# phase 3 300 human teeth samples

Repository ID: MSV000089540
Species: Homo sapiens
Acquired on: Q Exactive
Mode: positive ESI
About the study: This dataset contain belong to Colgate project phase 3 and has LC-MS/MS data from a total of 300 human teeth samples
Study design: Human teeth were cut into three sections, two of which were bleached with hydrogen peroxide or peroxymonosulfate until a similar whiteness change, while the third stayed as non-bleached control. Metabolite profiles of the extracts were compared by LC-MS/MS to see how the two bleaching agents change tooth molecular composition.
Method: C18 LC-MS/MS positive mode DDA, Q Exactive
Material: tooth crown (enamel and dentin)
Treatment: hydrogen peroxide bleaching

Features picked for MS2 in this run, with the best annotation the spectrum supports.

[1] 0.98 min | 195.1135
* 195.1133; 1.00 [C10H15N2O2+ (precursor)]
* 151.0874; 0.28 [C8H11N2O+ loss of C2H4O]
* 149.1076; 0.28 [C9H13N2+ loss of CH2O2]
* 150.0920; 0.27 [C9H12NO+ loss of CH3NO]
* 70.0656; 0.24 [C4H8N+ loss of C6H7NO2]
* 177.1022; 0.24 [C10H13N2O+ loss of H2O]
* 137.0713; 0.21 [C7H9N2O+ loss of C3H6O]
* 177.1388; 0.18
* 123.0557; 0.15 [C6H7N2O+ loss of C4H8O]
* 136.0763; 0.13 [C8H10NO+ loss of C2H5NO]
* 178.0864; 0.13 [C10H12NO2+ loss of NH3]
* 94.0290; 0.12 [C5H4NO+ loss of C5H11NO]
* 178.1233; 0.10
* 96.0444; 0.09 [C5H6NO+ loss of C5H9NO]
* 163.1236; 0.08
* 176.1065; 0.07
* 177.0666; 0.07
* 94.0649; 0.07 [C6H8N+ loss of C4H7NO2]
* 179.0820; 0.07 [C9H11N2O2+ loss of CH4]
* 164.0714; 0.07 [C9H10NO2+ loss of CH5N]
* 165.0661; 0.07 [C8H9N2O2+ loss of C2H6]
* 135.0559; 0.06 [C7H7N2O+ loss of C3H8O]
* 98.0603; 0.06 [C5H8NO+ loss of C5H7NO]
* 179.1184; 0.06
* 154.0979; 0.06
* 167.1183; 0.05 [C9H15N2O+ loss of CO]
* 89.0602; 0.05
* 153.1022; 0.05 [C8H13N2O+ loss of C2H2O]
* 154.0866; 0.05 [C8H12NO2+ loss of C2H3N]
* 122.0607; 0.05 [C7H8NO+ loss of C3H7NO]
* 166.1347; 0.04
* 103.0865; 0.04 [C4H11N2O+ loss of C6H4O]
* 124.0764; 0.04 [C7H10NO+ loss of C3H5NO]
* 58.0656; 0.04 [C3H8N+ loss of C7H7NO2]
* 167.1389; 0.04
* 124.8951; 0.03
Call: The ion is C10H15N2O2+.

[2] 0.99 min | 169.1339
* 70.0655; 1.00 [C4H8N+ loss of C5H9NO]
* 169.1338; 0.39 [C9H17N2O+ (precursor)]
* 109.0651; 0.25 [C7H9O+ loss of C2H8N2]
* 123.0805; 0.11 [C8H11O+ loss of CH6N2]
* 81.0704; 0.09 [C6H9+ loss of C3H8N2O]
* 111.0448; 0.08
* 124.0760; 0.08 [C7H10NO+ loss of C2H7N]
* 84.0811; 0.06 [C5H10N+ loss of C4H7NO]
* 127.0758; 0.05
* 100.0760; 0.05 [C5H10NO+ loss of C4H7N]
* 152.0708; 0.04
* 86.0968; 0.04 [C5H12N+ loss of C4H5NO]
Call: The ion is C9H17N2O+.

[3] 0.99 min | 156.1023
* 156.1020; 1.00 [C8H14NO2+ (precursor)]
* 86.0966; 0.82 [C5H12N+ loss of C3H2O2]
* 138.0919; 0.56 [C8H12NO+ loss of H2O]
* 114.0917; 0.27 [C6H12NO+ loss of C2H2O]
* 98.0602; 0.20 [C5H8NO+ loss of C3H6O]
* 128.1186; 0.19
* 70.0657; 0.18 [C4H8N+ loss of C4H6O2]
* 72.0811; 0.17 [C4H10N+ loss of C4H4O2]
* 97.0649; 0.12 [C6H9O+ loss of C2H5NO]
* 112.0760; 0.11 [C6H10NO+ loss of C2H4O]
* 88.0759; 0.10 [C4H10NO+ loss of C4H4O]
* 124.0760; 0.09 [C7H10NO+ loss of CH4O]
* 95.0860; 0.09 [C7H11+ loss of CH3NO2]
* 128.1085; 0.07
* 69.0339; 0.07 [C4H5O+ loss of C4H9NO]
* 110.0602; 0.06 [C6H8NO+ loss of C2H6O]
* 114.0557; 0.05 [C5H8NO2+ loss of C3H6]
* 99.0447; 0.05 [C5H7O2+ loss of C3H7N]
* 96.0445; 0.05 [C5H6NO+ loss of C3H8O]
* 84.0807; 0.05 [C5H10N+ loss of C3H4O2]
* 71.0497; 0.04 [C4H7O+ loss of C4H7NO]
* 139.0954; 0.04
* 50.9449; 0.03
Call: The ion is C8H14NO2+.

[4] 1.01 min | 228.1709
* 70.0655; 1.00 [C4H8N+ loss of C7H14N2O2]
* 115.0869; 0.97 [C5H11N2O+ loss of C6H11NO]
* 86.0967; 0.90 [C5H12N+ loss of C6H10N2O2]
* 183.1497; 0.43 [C10H19N2O+ loss of CH3NO]
* 116.0709; 0.43 [C5H10NO2+ loss of C6H12N2]
* 183.1135; 0.32 [C9H15N2O2+ loss of C2H7N]
* 112.0757; 0.25 [C6H10NO+ loss of C5H12N2O]
* 72.0810; 0.25 [C4H10N+ loss of C7H12N2O2]
* 140.0711; 0.18 [C7H10NO2+ loss of C4H12N2]
* 98.0602; 0.17 [C5H8NO+ loss of C6H14N2O]
* 169.0974; 0.11 [C8H13N2O2+ loss of C3H9N]
* 127.0870; 0.11 [C6H11N2O+ loss of C5H11NO]
* 165.1029; 0.10 [C9H13N2O+ loss of C2H9NO]
* 118.0863; 0.09 [C5H12NO2+ loss of C6H10N2]
* 123.0811; 0.09 [C8H11O+ loss of C3H11N3O]
* 211.1074; 0.09
* 86.0602; 0.08 [C4H8NO+ loss of C7H14N2O]
* 149.0603; 0.08
* 126.0549; 0.07 [C6H8NO2+ loss of C5H14N2]
* 141.1031; 0.07 [C7H13N2O+ loss of C4H9NO]
* 138.0915; 0.07 [C8H12NO+ loss of C3H10N2O]
* 109.0648; 0.05 [C7H9O+ loss of C4H13N3O]
* 84.0808; 0.05 [C5H10N+ loss of C6H12N2O2]
* 126.0919; 0.05 [C7H12NO+ loss of C4H10N2O]
* 69.0337; 0.05 [C4H5O+ loss of C7H17N3O]
* 55.0547; 0.05 [C4H7+ loss of C7H15N3O2]
* 168.1139; 0.05 [C8H14N3O+ loss of C3H8O]
* 228.1715; 0.05 [C11H22N3O2+ (precursor)]
* 124.0762; 0.04 [C7H10NO+ loss of C4H12N2O]
* 100.0762; 0.04 [C5H10NO+ loss of C6H12N2O]
* 217.1624; 0.04
* 84.0444; 0.04
* 211.1451; 0.04
* 114.0915; 0.04
* 128.0704; 0.04
Call: The ion is C11H22N3O2+.

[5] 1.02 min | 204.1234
* 109.0651; 1.00 [C7H9O+ loss of C2H9NO3]
* 169.0862; 0.64 [C9H13O3+ loss of H2O + NH3]
* 123.0808; 0.25 [C8H11O+ loss of CH7NO3]
* 141.0912; 0.16 [C8H13O2+ loss of CH5NO2]
* 81.0702; 0.10 [C6H9+ loss of C3H9NO4]
* 188.0705; 0.06
* 127.0758; 0.06 [C7H11O2+ loss of C2H7NO2]
* 170.0895; 0.05
* 86.0965; 0.05
* 146.0604; 0.04
* 111.0445; 0.04
* 187.0986; 0.04
Call: The ion is C9H18NO4+. Likely class: Lactones.

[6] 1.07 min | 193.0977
* 193.0977; 1.00 [C10H13N2O2+ (precursor)]
* 165.1026; 0.53 [C9H13N2O+ loss of CO]
* 176.1068; 0.13
* 137.1080; 0.11 [C8H13N2+ loss of C2O2]
* 175.0863; 0.08 [C10H11N2O+ loss of H2O]
* 151.0871; 0.05 [C8H11N2O+ loss of C2H2O]
* 70.0655; 0.05 [C4H8N+ loss of C6H5NO2]
* 149.0715; 0.05 [C8H9N2O+ loss of C2H4O]
* 148.0759; 0.05 [C9H10NO+ loss of CH3NO]
* 96.0445; 0.05 [C5H6NO+ loss of C5H7NO]
* 124.0398; 0.05 [C6H6NO2+ loss of C4H7N]
* 174.0914; 0.04
* 114.0552; 0.04 [C5H8NO2+ loss of C5H5N]
* 98.0602; 0.04 [C5H8NO+ loss of C5H5NO]
* 176.0705; 0.04 [C10H10NO2+ loss of NH3]
* 177.0659; 0.03 [C9H9N2O2+ loss of CH4]
* 68.0500; 0.03 [C4H6N+ loss of C6H7NO2]
* 175.1235; 0.03
* 135.0445; 0.03 [C8H7O2+ loss of C2H6N2]
* 134.0968; 0.02 [C9H12N+ loss of CHNO2]
* 150.0921; 0.02 [C9H12NO+ loss of HNCO]
* 99.0440; 0.02
* 101.0706; 0.02
* 97.0652; 0.02
* 84.0809; 0.02
* 135.0799; 0.02
* 166.0852; 0.02
* 72.0810; 0.02
* 107.9594; 0.02
Call: Ion formula probably C10H13N2O2+.

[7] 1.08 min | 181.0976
* 70.0656; 1.00 [C4H8N+ loss of C5H5NO2]
* 153.1027; 0.95 [C8H13N2O+ loss of CO]
* 181.0976; 0.65 [C9H13N2O2+ (precursor)]
* 135.0553; 0.27 [C7H7N2O+ loss of C2H6O]
* 84.0445; 0.21 [C4H6NO+ loss of C5H7NO]
* 112.0399; 0.18 [C5H6NO2+ loss of C4H7N]
* 121.0651; 0.16 [C8H9O+ loss of CH4N2O]
* 55.0184; 0.13 [C3H3O+ loss of C6H10N2O]
* 164.0706; 0.10 [C9H10NO2+ loss of NH3]
* 163.0870; 0.09 [C9H11N2O+ loss of H2O]
* 123.0811; 0.07 [C8H11O+ loss of CH2N2O]
* 111.9685; 0.07
* 82.0654; 0.06 [C5H8N+ loss of C4H5NO2]
* 136.0762; 0.06 [C8H10NO+ loss of CH3NO]
* 111.0916; 0.06 [C6H11N2+ loss of C3H2O2]
* 139.0873; 0.06 [C7H11N2O+ loss of C2H2O]
* 127.0867; 0.06 [C6H11N2O+ loss of C3H2O]
* 125.0716; 0.06 [C6H9N2O+ loss of C3H4O]
* 123.0447; 0.06 [C7H7O2+ loss of C2H6N2]
* 110.0599; 0.06 [C6H8NO+ loss of C3H5NO]
* 125.0806; 0.05
* 136.0594; 0.04
* 135.0919; 0.04 [C8H11N2+ loss of CH2O2]
* 122.0603; 0.04 [C7H8NO+ loss of C2H5NO]
* 71.0690; 0.04
* 105.0337; 0.04
* 56.0503; 0.04
Call: The ion is C9H13N2O2+.

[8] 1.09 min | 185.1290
* 72.0812; 1.00 [C4H10N+ loss of C5H7NO2]
* 129.1027; 0.51 [C6H13N2O+ loss of C3H4O]
* 167.1183; 0.10 [C9H15N2O+ loss of H2O]
* 70.0655; 0.10 [C4H8N+ loss of C5H9NO2]
* 185.1286; 0.08 [C9H17N2O2+ (precursor)]
* 114.0553; 0.07 [C5H8NO2+ loss of C4H9N]
* 112.0759; 0.06 [C6H10NO+ loss of C3H7NO]
* 84.9600; 0.06
* 168.1389; 0.05
* 140.0714; 0.05 [C7H10NO2+ loss of C2H7N]
* 109.0651; 0.04 [C7H9O+ loss of C2H8N2O]
* 100.0758; 0.04 [C5H10NO+ loss of C4H7NO]
* 126.0916; 0.04 [C7H12NO+ loss of C2H5NO]
* 140.1071; 0.04
* 86.0602; 0.04
* 168.1024; 0.03
Call: The ion is C9H17N2O2+.

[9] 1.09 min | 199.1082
* 72.0812; 1.00 [C4H10N+ loss of C5H5NO3]
* 129.1027; 0.81 [C6H13N2O+ loss of C3H2O2]
* 199.1086; 0.37 [C9H15N2O3+ (precursor)]
* 70.0654; 0.19 [C4H8N+ loss of C5H7NO3]
* 148.9772; 0.17
* 112.0758; 0.16 [C6H10NO+ loss of C3H5NO2]
* 139.0869; 0.15 [C7H11N2O+ loss of C2H4O2]
* 130.9668; 0.14
* 139.1107; 0.14
* 100.0757; 0.12 [C5H10NO+ loss of C4H5NO2]
* 169.1343; 0.12
* 86.0966; 0.11 [C5H12N+ loss of C4H3NO3]
* 181.0982; 0.11 [C9H13N2O2+ loss of H2O]
* 128.9512; 0.11
* 115.0869; 0.10 [C5H11N2O+ loss of C4H4O2]
* 153.1392; 0.10
* 153.1025; 0.09 [C8H13N2O+ loss of CH2O2]
* 154.0869; 0.09 [C8H12NO2+ loss of CH3NO]
* 69.0705; 0.09 [C5H9+ loss of C4H6N2O3]
* 126.0914; 0.09 [C7H12NO+ loss of C2H3NO2]
* 86.0604; 0.08 [C4H8NO+ loss of C5H7NO2]
* 97.0649; 0.08 [C6H9O+ loss of C3H6N2O2]
* 138.1029; 0.08
* 84.0808; 0.07 [C5H10N+ loss of C4H5NO3]
* 140.0705; 0.06 [C7H10NO2+ loss of C2H5NO]
* 139.0763; 0.06 [C8H11O2+ loss of CH4N2O]
* 176.9601; 0.06
* 123.0809; 0.06 [C8H11O+ loss of CH4N2O2]
* 98.0602; 0.06 [C5H8NO+ loss of C4H7NO2]
* 111.0809; 0.05 [C7H11O+ loss of C2H4N2O2]
* 158.9494; 0.05
* 181.1344; 0.05
* 153.0659; 0.05 [C7H9N2O2+ loss of C2H6O]
* 114.0914; 0.05 [C6H12NO+ loss of C3H3NO2]
* 157.0966; 0.05 [C7H13N2O2+ loss of C2H2O]
* 146.9621; 0.04
Call: The ion is C9H15N2O3+. Likely class: Carboxylic acids and derivatives.

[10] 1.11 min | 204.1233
* 109.0651; 1.00 [C7H9O+ loss of C2H9NO3]
* 169.0863; 0.66 [C9H13O3+ loss of H2O + NH3]
* 123.0807; 0.29 [C8H11O+ loss of CH7NO3]
* 141.0915; 0.17 [C8H13O2+ loss of CH5NO2]
* 111.0444; 0.09 [C6H7O2+ loss of C3H11NO2]
* 81.0702; 0.08 [C6H9+ loss of C3H9NO4]
* 136.0399; 0.06
* 170.0897; 0.05
* 99.0807; 0.04 [C6H11O+ loss of C3H7NO3]
* 187.0843; 0.04
* 127.0761; 0.03
* 110.0684; 0.03
* 172.0630; 0.03
Call: The ion is C9H18NO4+. Likely class: Lactones.

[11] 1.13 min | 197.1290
* 197.1288; 1.00 [C10H17N2O2+ (precursor)]
* 70.0656; 0.63 [C4H8N+ loss of C6H9NO2]
* 114.0916; 0.50 [C6H12NO+ loss of C4H5NO]
* 124.0395; 0.34 [C6H6NO2+ loss of C4H11N]
* 151.0866; 0.23 [C8H11N2O+ loss of C2H6O]
* 179.0811; 0.17
* 138.0921; 0.16 [C8H12NO+ loss of C2H5NO]
* 127.0870; 0.15 [C6H11N2O+ loss of C4H6O]
* 179.1187; 0.15 [C10H15N2O+ loss of H2O]
* 84.0808; 0.13 [C5H10N+ loss of C5H7NO2]
* 180.1022; 0.12 [C10H14NO2+ loss of NH3]
* 166.0502; 0.12
* 166.0866; 0.11 [C9H12NO2+ loss of CH5N]
* 124.0758; 0.10 [C7H10NO+ loss of C3H7NO]
* 152.1072; 0.09 [C9H14NO+ loss of CH3NO]
* 152.0708; 0.09 [C8H10NO2+ loss of C2H7N]
* 155.0814; 0.08 [C7H11N2O2+ loss of C3H6]
* 98.0602; 0.08 [C5H8NO+ loss of C5H9NO]
* 138.0555; 0.08 [C7H8NO2+ loss of C3H9N]
* 137.0712; 0.07 [C7H9N2O+ loss of C3H8O]
* 71.0688; 0.07
* 112.0762; 0.06 [C6H10NO+ loss of C4H7NO]
* 113.0711; 0.06 [C5H9N2O+ loss of C5H8O]
* 136.0756; 0.06 [C8H10NO+ loss of C2H7NO]
* 154.0866; 0.06 [C8H12NO2+ loss of C2H5N]
* 110.0603; 0.05 [C6H8NO+ loss of C4H9NO]
* 169.1337; 0.05 [C9H17N2O+ loss of CO]
* 151.0762; 0.05 [C9H11O2+ loss of CH6N2]
* 126.0914; 0.04 [C7H12NO+ loss of C3H5NO]
* 180.0876; 0.04
* 84.0446; 0.04 [C4H6NO+ loss of C6H11NO]
* 100.0395; 0.04 [C4H6NO2+ loss of C6H11N]
* 137.0969; 0.04 [C9H13O+ loss of CH4N2O]
* 180.1383; 0.04
* 73.0290; 0.04 [C3H5O2+ loss of C7H12N2]
* 85.0650; 0.04 [C5H9O+ loss of C5H8N2O]
Call: The ion is C10H17N2O2+.

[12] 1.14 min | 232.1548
* 72.0812; 1.00 [C4H10N+ loss of C7H12O4]
* 86.0966; 0.10 [C5H12N+ loss of C6H10O4]
* 132.1022; 0.06 [C6H14NO2+ loss of C5H8O2]
* 55.0548; 0.05 [C4H7+ loss of C7H15NO4]
* 215.1194; 0.05
* 73.0847; 0.04
* 120.0811; 0.03
* 70.0655; 0.03
* 208.9557; 0.03
Call: The ion is C11H22NO4+. Likely class: Carboxylic acids and derivatives.

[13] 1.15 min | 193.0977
* 193.0978; 1.00 [C10H13N2O2+ (precursor)]
* 165.1026; 0.19 [C9H13N2O+ loss of CO]
* 175.0877; 0.05 [C10H11N2O+ loss of H2O]
* 176.1072; 0.04
* 96.0445; 0.03 [C5H6NO+ loss of C5H7NO]
* 99.0442; 0.03 [C5H7O2+ loss of C5H6N2]
* 80.0498; 0.03 [C5H6N+ loss of C5H7NO2]
* 70.0656; 0.03 [C4H8N+ loss of C6H5NO2]
* 124.0398; 0.03 [C6H6NO2+ loss of C4H7N]
* 137.1078; 0.03 [C8H13N2+ loss of C2O2]
* 174.0915; 0.02
* 135.0443; 0.02 [C8H7O2+ loss of C2H6N2]
* 176.0701; 0.02 [C10H10NO2+ loss of NH3]
* 147.0922; 0.02 [C9H11N2+ loss of CH2O2]
* 148.0763; 0.02 [C9H10NO+ loss of CH3NO]
* 117.0691; 0.02
* 175.1232; 0.01
* 111.1367; 0.01
* 101.8514; 0.01
* 50.9529; 0.01
Call: The ion is C10H13N2O2+.

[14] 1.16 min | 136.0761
* 96.0809; 1.00
* 110.0965; 0.81
* 109.0763; 0.79
* 94.0652; 0.75 [C6H8N+ loss of C2H2O]
* 97.0649; 0.71 [C6H9O+ loss of C2HN]
* 95.0609; 0.67
* 93.0703; 0.64 [C7H9+ loss of HNCO]
* 96.0447; 0.61 [C5H6NO+ loss of C3H4]
* 110.0604; 0.59 [C6H8NO+ loss of C2H2]
* 68.0498; 0.50 [C4H6N+ loss of C4H4O]
* 79.0544; 0.43 [C6H7+ loss of C2H3NO]
Call: The ion is C8H10NO+.

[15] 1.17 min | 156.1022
* 156.1022; 1.00 [C8H14NO2+ (precursor)]
* 138.0918; 0.20 [C8H12NO+ loss of H2O]
* 97.0651; 0.13 [C6H9O+ loss of C2H5NO]
* 114.0916; 0.10 [C6H12NO+ loss of C2H2O]
* 72.0811; 0.09 [C4H10N+ loss of C4H4O2]
* 98.0603; 0.08 [C5H8NO+ loss of C3H6O]
* 111.0806; 0.08 [C7H11O+ loss of CH3NO]
* 99.0440; 0.07 [C5H7O2+ loss of C3H7N]
* 70.0655; 0.07 [C4H8N+ loss of C4H6O2]
* 96.0445; 0.07 [C5H6NO+ loss of C3H8O]
* 95.0857; 0.07 [C7H11+ loss of CH3NO2]
* 112.0759; 0.06 [C6H10NO+ loss of C2H4O]
* 93.0701; 0.05 [C7H9+ loss of CH5NO2]
* 124.0757; 0.05 [C7H10NO+ loss of CH4O]
* 96.0810; 0.05 [C6H10N+ loss of C2H4O2]
* 86.0602; 0.04 [C4H8NO+ loss of C4H6O]
* 99.0918; 0.04
* 109.1016; 0.04
* 82.0652; 0.03 [C5H8N+ loss of C3H6O2]
* 72.0444; 0.03 [C3H6NO+ loss of C5H8O]
* 57.0340; 0.03 [C3H5O+ loss of C5H9NO]
* 86.0973; 0.03 [C5H12N+ loss of C3H2O2]
* 98.0970; 0.03 [C6H12N+ loss of C2H2O2]
* 85.0762; 0.03
* 110.0610; 0.03 [C6H8NO+ loss of C2H6O]
Call: The ion is C8H14NO2+.

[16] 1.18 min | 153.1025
* 153.1025; 1.00 [C8H13N2O+ (precursor)]
* 110.0966; 0.17 [C7H12N+ loss of HNCO]
* 111.0806; 0.10 [C7H11O+ loss of CH2N2]
* 68.0498; 0.09 [C4H6N+ loss of C4H7NO]
* 110.0602; 0.08 [C6H8NO+ loss of C2H5N]
* 111.0916; 0.07 [C6H11N2+ loss of C2H2O]
* 112.0760; 0.06 [C6H10NO+ loss of C2H3N]
* 136.0764; 0.06 [C8H10NO+ loss of NH3]
* 93.0702; 0.06 [C7H9+ loss of CH4N2O]
* 85.0760; 0.05 [C4H9N2+ loss of C4H4O]
* 70.0655; 0.05 [C4H8N+ loss of C4H5NO]
* 130.0169; 0.04
* 94.0650; 0.04 [C6H8N+ loss of C2H5NO]
* 58.0656; 0.04 [C3H8N+ loss of C5H5NO]
* 108.0814; 0.04 [C7H10N+ loss of CH3NO]
* 124.0762; 0.04 [C7H10NO+ loss of CH3N]
* 111.0559; 0.04 [C5H7N2O+ loss of C3H6]
* 80.0500; 0.03 [C5H6N+ loss of C3H7NO]
* 122.0608; 0.03 [C7H8NO+ loss of CH5N]
* 69.0340; 0.03 [C4H5O+ loss of C4H8N2]
* 125.1074; 0.03 [C7H13N2+ loss of CO]
* 136.1131; 0.03
* 144.0905; 0.03
* 59.0733; 0.02
* 134.0599; 0.02
* 81.0695; 0.02 [C6H9+ loss of C2H4N2O]
Call: The ion is C8H13N2O+.

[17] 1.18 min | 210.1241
* 210.1244; 1.00 [C10H16N3O2+ (precursor)]
* 193.0978; 0.47 [C10H13N2O2+ loss of NH3]
* 165.1027; 0.35 [C9H13N2O+ loss of CH3NO]
* 149.0603; 0.18 [C9H9O2+ loss of CH7N3]
* 84.0810; 0.13 [C5H10N+ loss of C5H6N2O2]
* 127.0872; 0.13 [C6H11N2O+ loss of C4H5NO]
* 72.0812; 0.12 [C4H10N+ loss of C6H6N2O2]
* 112.0396; 0.12 [C5H6NO2+ loss of C5H10N2]
* 70.0655; 0.12 [C4H8N+ loss of C6H8N2O2]
* 105.0337; 0.08 [C7H5O+ loss of C3H11N3O]
* 87.0443; 0.07 [C4H7O2+ loss of C6H9N3]
* 96.0445; 0.06 [C5H6NO+ loss of C5H10N2O]
* 153.1030; 0.05 [C8H13N2O+ loss of C2H3NO]
* 193.1339; 0.05
* 84.0447; 0.04 [C4H6NO+ loss of C6H10N2O]
* 181.1333; 0.04
* 166.1060; 0.03
* 164.1076; 0.03
* 139.0870; 0.03 [C7H11N2O+ loss of C3H5NO]
* 194.1015; 0.03
* 151.0870; 0.03 [C8H11N2O+ loss of C2H5NO]
* 140.0349; 0.02
* 124.0401; 0.02 [C6H6NO2+ loss of C4H10N2]
* 125.0714; 0.02 [C6H9N2O+ loss of C4H7NO]
* 136.0762; 0.02 [C8H10NO+ loss of C2H6N2O]
* 167.1545; 0.02
* 103.0464; 0.02
* 86.0967; 0.02 [C5H12N+ loss of C5H4N2O2]
* 64.0302; 0.02
Call: The ion is C10H16N3O2+.

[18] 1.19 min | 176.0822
* 176.0824; 1.00 [C9H10N3O+ (precursor)]
* 109.0763; 0.15 [C6H9N2+ loss of C3HNO]
* 95.0605; 0.06 [C5H7N2+ loss of C4H3NO]
* 93.0450; 0.04 [C5H5N2+ loss of C4H5NO]
* 131.0612; 0.03 [C8H7N2+ loss of CH3NO]
* 128.9511; 0.03
* 148.0870; 0.03 [C8H10N3+ loss of CO]
* 97.0650; 0.03
* 108.0444; 0.02 [C6H6NO+ loss of C3H4N2]
* 56.0501; 0.02 [C3H6N+ loss of C6H4N2O]
* 106.0646; 0.02 [C7H8N+ loss of C2H2N2O]
* 158.0968; 0.02
* 149.0720; 0.02 [C8H9N2O+ loss of HCN]
* 130.9669; 0.02
* 105.1019; 0.01
* 134.0720; 0.01 [C7H8N3+ loss of C2H2O]
* 135.0909; 0.01
Call: The ion is C9H10N3O+.
